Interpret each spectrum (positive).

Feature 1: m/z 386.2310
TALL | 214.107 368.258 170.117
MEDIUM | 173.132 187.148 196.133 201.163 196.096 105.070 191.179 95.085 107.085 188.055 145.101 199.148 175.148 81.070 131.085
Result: C23H32NO4+; most likely C23H31NO4 as [M+H]+. No structure assigned. RT = 8.8 min.
Peak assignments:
- m/z 214.107 C10H16NO4+
- m/z 201.163 C15H21+
- m/z 199.148 C15H19+
- m/z 196.133 C11H18NO2+
- m/z 196.096 C10H14NO3+
- m/z 191.179 C14H23+
- m/z 187.148 C14H19+
- m/z 175.148 C13H19+
- m/z 173.132 C13H17+
- m/z 170.117 C9H16NO2+
- m/z 145.101 C11H13+
- m/z 131.085 C10H11+
- m/z 107.085 C8H11+
- m/z 105.070 C8H9+
- m/z 95.085 C7H11+
- m/z 81.070 C6H9+

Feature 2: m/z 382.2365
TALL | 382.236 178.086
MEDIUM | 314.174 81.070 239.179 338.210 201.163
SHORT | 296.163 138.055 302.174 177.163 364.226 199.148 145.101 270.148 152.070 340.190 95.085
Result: The ion is C24H32NO3+. RT = 8.7 min.
Peak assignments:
- m/z 382.236 C24H32NO3+ precursor
- m/z 364.226 C24H30NO2+
- m/z 340.190 C21H26NO3+
- m/z 338.210 C22H28NO2+
- m/z 314.174 C19H24NO3+
- m/z 302.174 C18H24NO3+
- m/z 296.163 C19H22NO2+
- m/z 270.148 C17H20NO2+
- m/z 239.179 C18H23+
- m/z 201.163 C15H21+
- m/z 199.148 C15H19+
- m/z 178.086 C10H12NO2+
- m/z 177.163 C13H21+
- m/z 152.070 C8H10NO2+
- m/z 145.101 C11H13+
- m/z 138.055 C7H8NO2+
- m/z 95.085 C7H11+
- m/z 81.070 C6H9+

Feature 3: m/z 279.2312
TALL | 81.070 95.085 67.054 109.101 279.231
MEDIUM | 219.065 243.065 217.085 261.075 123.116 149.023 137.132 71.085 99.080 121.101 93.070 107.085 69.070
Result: The ion is C18H31O2+. RT = 8.8 min.
Peak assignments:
- m/z 279.231 C18H31O2+ precursor
- m/z 137.132 C10H17+
- m/z 123.116 C9H15+
- m/z 109.101 C8H13+
- m/z 107.085 C8H11+
- m/z 99.080 C6H11O+
- m/z 95.085 C7H11+
- m/z 93.070 C7H9+
- m/z 81.070 C6H9+
- m/z 71.085 C5H11+
- m/z 69.070 C5H9+
- m/z 67.054 C5H7+

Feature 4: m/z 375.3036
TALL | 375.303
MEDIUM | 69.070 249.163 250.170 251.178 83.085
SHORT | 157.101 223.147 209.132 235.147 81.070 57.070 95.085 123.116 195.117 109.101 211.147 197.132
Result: The ion is C28H39+. RT = 8.7 min.
Peak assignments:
- m/z 375.303 C28H39+ precursor
- m/z 251.178 C19H23+
- m/z 250.170 C19H22+•
- m/z 249.163 C19H21+
- m/z 235.147 C18H19+
- m/z 223.147 C17H19+
- m/z 211.147 C16H19+
- m/z 209.132 C16H17+
- m/z 197.132 C15H17+
- m/z 195.117 C15H15+
- m/z 157.101 C12H13+
- m/z 123.116 C9H15+
- m/z 109.101 C8H13+
- m/z 95.085 C7H11+
- m/z 83.085 C6H11+
- m/z 81.070 C6H9+
- m/z 69.070 C5H9+
- m/z 57.070 C4H9+

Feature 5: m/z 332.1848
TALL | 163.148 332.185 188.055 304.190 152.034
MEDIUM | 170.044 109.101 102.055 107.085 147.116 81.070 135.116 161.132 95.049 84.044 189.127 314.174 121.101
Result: The ion is C19H26NO4+. RT = 8.7 min.
Peak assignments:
- m/z 332.185 C19H26NO4+ precursor
- m/z 314.174 C19H24NO3+
- m/z 304.190 C18H26NO3+
- m/z 189.127 C13H17O+
- m/z 170.044 C7H8NO4+
- m/z 163.148 C12H19+
- m/z 161.132 C12H17+
- m/z 152.034 C7H6NO3+
- m/z 147.116 C11H15+
- m/z 135.116 C10H15+
- m/z 109.101 C8H13+
- m/z 107.085 C8H11+
- m/z 102.055 C4H8NO2+
- m/z 95.049 C6H7O+
- m/z 84.044 C4H6NO+
- m/z 81.070 C6H9+

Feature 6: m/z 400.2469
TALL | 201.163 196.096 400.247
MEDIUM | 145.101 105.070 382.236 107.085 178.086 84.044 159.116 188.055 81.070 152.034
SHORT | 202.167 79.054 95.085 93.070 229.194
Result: C24H33NO4, [M+H]+: Altersetin or an isomer (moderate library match). CC=CC=CC1C=CC2CC(C)CCC2C1(C)C(O)=C1C(=O)C(C(C)O)N=C1O The isomer CC=CC=CC1C=CC2CC(C)CCC2C1(C)C(=O)c1c(O)[nH]c(C(C)O)c1O fits about as well. Belongs to Organoheterocyclic compounds > Pyrrolines. RT = 8.8 min.
Peak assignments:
- m/z 400.247 C24H34NO4+ precursor
- m/z 382.236 C24H32NO3+
- m/z 201.163 C15H21+
- m/z 196.096 C10H14NO3+
- m/z 178.086 C10H12NO2+
- m/z 159.116 C12H15+
- m/z 152.034 C7H6NO3+
- m/z 145.101 C11H13+
- m/z 107.085 C8H11+
- m/z 105.070 C8H9+
- m/z 95.085 C7H11+
- m/z 93.070 C7H9+
- m/z 84.044 C4H6NO+
- m/z 81.070 C6H9+
- m/z 79.054 C6H7+

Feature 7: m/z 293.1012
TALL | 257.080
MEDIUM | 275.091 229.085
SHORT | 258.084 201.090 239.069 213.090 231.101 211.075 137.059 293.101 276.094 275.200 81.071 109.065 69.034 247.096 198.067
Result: Tentative: Altenuene (C15H16O6, [M+H]+), COc1cc(O)c2c(c1)C1=CC(O)C(O)CC1(C)OC2=O, or a close isomer. Compound class: Organoheterocyclic compounds > Benzopyrans. RT = 8.8 min.
Peak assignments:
- m/z 293.101 C15H17O6+ precursor
- m/z 275.091 C15H15O5+
- m/z 257.080 C15H13O4+
- m/z 239.069 C15H11O3+
- m/z 231.101 C14H15O3+
- m/z 229.085 C14H13O3+
- m/z 213.090 C14H13O2+
- m/z 211.075 C14H11O2+
- m/z 201.090 C13H13O2+
- m/z 69.034 C4H5O+

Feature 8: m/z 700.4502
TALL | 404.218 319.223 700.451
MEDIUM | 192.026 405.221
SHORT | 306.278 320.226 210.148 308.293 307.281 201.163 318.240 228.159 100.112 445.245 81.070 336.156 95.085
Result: No confident match or formula. RT = 8.7 min

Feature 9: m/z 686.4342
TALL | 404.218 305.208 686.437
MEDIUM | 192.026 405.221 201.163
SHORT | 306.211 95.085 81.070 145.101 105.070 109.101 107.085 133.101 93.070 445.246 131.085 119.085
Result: Unassigned. RT = 8.7 min

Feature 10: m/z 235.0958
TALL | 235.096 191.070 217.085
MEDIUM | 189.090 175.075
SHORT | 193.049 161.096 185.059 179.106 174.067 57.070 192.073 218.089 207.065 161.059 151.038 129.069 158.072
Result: C13H15O4+; most likely C13H14O4 as [M+H]+. No structure assigned. RT = 8.7 min.
Peak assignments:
- m/z 235.096 C13H15O4+ precursor
- m/z 217.085 C13H13O3+
- m/z 193.049 C10H9O4+
- m/z 191.070 C11H11O3+
- m/z 189.090 C12H13O2+
- m/z 185.059 C12H9O2+
- m/z 179.106 C11H15O2+
- m/z 175.075 C11H11O2+
- m/z 161.096 C11H13O+
- m/z 57.070 C4H9+

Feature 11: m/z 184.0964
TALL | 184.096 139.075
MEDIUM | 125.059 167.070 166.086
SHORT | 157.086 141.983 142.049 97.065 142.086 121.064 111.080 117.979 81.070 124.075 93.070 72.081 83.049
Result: C9H14NO3+; most likely C9H13NO3 as [M+H]+. No structure assigned. RT = 8.7 min.
Chance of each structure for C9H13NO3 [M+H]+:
- 3-Aipta, CC(=O)C1=C(O)C(C(C)C)NC1=O 0.15
- other 0.85
Peak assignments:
- m/z 184.096 C9H14NO3+ precursor
- m/z 167.070 C9H11O3+
- m/z 166.086 C9H12NO2+
- m/z 157.086 C8H13O3+
- m/z 142.086 C7H12NO2+
- m/z 142.049 C6H8NO3+
- m/z 139.075 C8H11O2+
- m/z 125.059 C7H9O2+
- m/z 124.075 C7H10NO+
- m/z 121.064 C8H9O+
- m/z 111.080 C7H11O+
- m/z 97.065 C6H9O+
- m/z 93.070 C7H9+
- m/z 83.049 C5H7O+
- m/z 81.070 C6H9+
- m/z 72.081 C4H10N+

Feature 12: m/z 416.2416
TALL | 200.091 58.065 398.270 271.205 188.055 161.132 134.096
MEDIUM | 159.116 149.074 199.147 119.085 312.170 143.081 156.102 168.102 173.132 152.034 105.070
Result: C24H34NO5+; most likely C24H33NO5 as [M+H]+. No structure assigned. RT = 8.7 min.
Peak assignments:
- m/z 271.205 C19H27O+
- m/z 200.091 C9H14NO4+
- m/z 199.147 C15H19+
- m/z 188.055 C7H10NO5+
- m/z 173.132 C13H17+
- m/z 168.102 C9H14NO2+
- m/z 161.132 C12H17+
- m/z 159.116 C12H15+
- m/z 156.102 C8H14NO2+
- m/z 152.034 C7H6NO3+
- m/z 134.096 C9H12N+
- m/z 119.085 C9H11+
- m/z 105.070 C8H9+
- m/z 58.065 C3H8N+

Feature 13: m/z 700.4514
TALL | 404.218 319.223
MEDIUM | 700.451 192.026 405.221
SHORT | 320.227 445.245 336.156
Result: No annotation. RT = 8.8 min

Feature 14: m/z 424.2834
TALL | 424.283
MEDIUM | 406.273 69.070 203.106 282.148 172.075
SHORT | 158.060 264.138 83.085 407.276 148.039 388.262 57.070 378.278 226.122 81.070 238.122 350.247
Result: The ion is C27H38NO3+. RT = 8.7 min.
Peak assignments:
- m/z 424.283 C27H38NO3+ precursor
- m/z 406.273 C27H36NO2+
- m/z 388.262 C27H34NO+
- m/z 378.278 C26H36NO+
- m/z 350.247 C24H32NO+
- m/z 282.148 C18H20NO2+
- m/z 264.138 C18H18NO+
- m/z 238.122 C16H16NO+
- m/z 226.122 C15H16NO+
- m/z 203.106 C13H15O2+
- m/z 172.075 C11H10NO+
- m/z 158.060 C10H8NO+
- m/z 148.039 C8H6NO2+
- m/z 83.085 C6H11+
- m/z 81.070 C6H9+
- m/z 69.070 C5H9+
- m/z 57.070 C4H9+

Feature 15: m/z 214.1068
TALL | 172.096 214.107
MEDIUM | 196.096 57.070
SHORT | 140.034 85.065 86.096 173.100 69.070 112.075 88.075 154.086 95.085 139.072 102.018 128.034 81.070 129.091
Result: The ion is C10H16NO4+. RT = 8.8 min.
Peak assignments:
- m/z 214.107 C10H16NO4+ precursor
- m/z 196.096 C10H14NO3+
- m/z 172.096 C8H14NO3+
- m/z 140.034 C6H6NO3+
- m/z 86.096 C5H12N+
- m/z 85.065 C5H9O+
- m/z 69.070 C5H9+
- m/z 57.070 C4H9+

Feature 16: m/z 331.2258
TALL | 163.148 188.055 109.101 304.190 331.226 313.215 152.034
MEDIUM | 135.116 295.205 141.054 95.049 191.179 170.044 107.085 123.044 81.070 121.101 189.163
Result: The ion is C21H31O3+. RT = 8.7 min.
Peak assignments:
- m/z 331.226 C21H31O3+ precursor
- m/z 313.215 C21H29O2+
- m/z 295.205 C21H27O+
- m/z 191.179 C14H23+
- m/z 189.163 C14H21+
- m/z 163.148 C12H19+
- m/z 141.054 C7H9O3+
- m/z 135.116 C10H15+
- m/z 123.044 C7H7O2+
- m/z 109.101 C8H13+
- m/z 107.085 C8H11+
- m/z 95.049 C6H7O+
- m/z 81.070 C6H9+

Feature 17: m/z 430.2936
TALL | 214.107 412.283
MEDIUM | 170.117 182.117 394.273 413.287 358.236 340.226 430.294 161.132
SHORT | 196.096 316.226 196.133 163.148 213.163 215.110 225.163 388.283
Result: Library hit: CCC(C)c1c(O)c(C(=O)C2C3C(C)CC(C)CC3C=CC2C2(C)OC2C)c(O)n1C; C26H39NO4; [M+H]+. A positional isomer or stereoisomer could give the same spectrum. RT = 8.8 min.
Peak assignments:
- m/z 430.294 C26H40NO4+ precursor
- m/z 412.283 C26H38NO3+
- m/z 394.273 C26H36NO2+
- m/z 388.283 C24H38NO3+
- m/z 358.236 C22H32NO3+
- m/z 340.226 C22H30NO2+
- m/z 316.226 C20H30NO2+
- m/z 225.163 C17H21+
- m/z 214.107 C10H16NO4+
- m/z 213.163 C16H21+
- m/z 196.133 C11H18NO2+
- m/z 196.096 C10H14NO3+
- m/z 182.117 C10H16NO2+
- m/z 170.117 C9H16NO2+
- m/z 163.148 C12H19+
- m/z 161.132 C12H17+

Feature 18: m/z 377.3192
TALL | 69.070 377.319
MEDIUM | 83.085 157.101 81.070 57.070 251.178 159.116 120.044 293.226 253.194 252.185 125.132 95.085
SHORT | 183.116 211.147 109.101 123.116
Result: The ion is C28H41+. Likely class: Steroids and steroid derivatives. RT = 8.9 min.
Peak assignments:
- m/z 377.319 C28H41+ precursor
- m/z 293.226 C22H29+
- m/z 253.194 C19H25+
- m/z 251.178 C19H23+
- m/z 211.147 C16H19+
- m/z 183.116 C14H15+
- m/z 159.116 C12H15+
- m/z 157.101 C12H13+
- m/z 125.132 C9H17+
- m/z 123.116 C9H15+
- m/z 109.101 C8H13+
- m/z 95.085 C7H11+
- m/z 83.085 C6H11+
- m/z 81.070 C6H9+
- m/z 69.070 C5H9+
- m/z 57.070 C4H9+

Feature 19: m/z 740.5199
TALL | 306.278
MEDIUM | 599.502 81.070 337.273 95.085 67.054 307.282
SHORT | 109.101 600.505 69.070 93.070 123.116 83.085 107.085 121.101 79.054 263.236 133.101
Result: Level 3: PE 36:4 | C41H74NO8P | [M+H]+. RT = 8.8 min.
Peak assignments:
- m/z 599.502 C39H67O4+
- m/z 337.273 C21H37O3+
- m/z 306.278 C20H36NO+
- m/z 263.236 C18H31O+
- m/z 133.101 C10H13+
- m/z 123.116 C9H15+
- m/z 109.101 C8H13+
- m/z 107.085 C8H11+
- m/z 95.085 C7H11+
- m/z 93.070 C7H9+
- m/z 83.085 C6H11+
- m/z 81.070 C6H9+
- m/z 79.054 C6H7+
- m/z 69.070 C5H9+
- m/z 67.054 C5H7+

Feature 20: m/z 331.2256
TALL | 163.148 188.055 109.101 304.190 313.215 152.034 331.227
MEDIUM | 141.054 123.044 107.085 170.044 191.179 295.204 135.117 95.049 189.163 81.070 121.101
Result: The ion is C21H31O3+. RT = 8.9 min.
Peak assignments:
- m/z 331.227 C21H31O3+ precursor
- m/z 313.215 C21H29O2+
- m/z 295.204 C21H27O+
- m/z 191.179 C14H23+
- m/z 189.163 C14H21+
- m/z 163.148 C12H19+
- m/z 141.054 C7H9O3+
- m/z 135.117 C10H15+
- m/z 123.044 C7H7O2+
- m/z 109.101 C8H13+
- m/z 107.085 C8H11+
- m/z 95.049 C6H7O+
- m/z 81.070 C6H9+

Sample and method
Species: Alternaria
Instrument: Q Exactive
Method: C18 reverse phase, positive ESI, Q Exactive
Material: fungal culture extract
Time: 3 weeks
Extract: ethyl acetate
Title: Chemical and Genetic Fungal Diversity
Tags: LCMS, ALTERNARIA
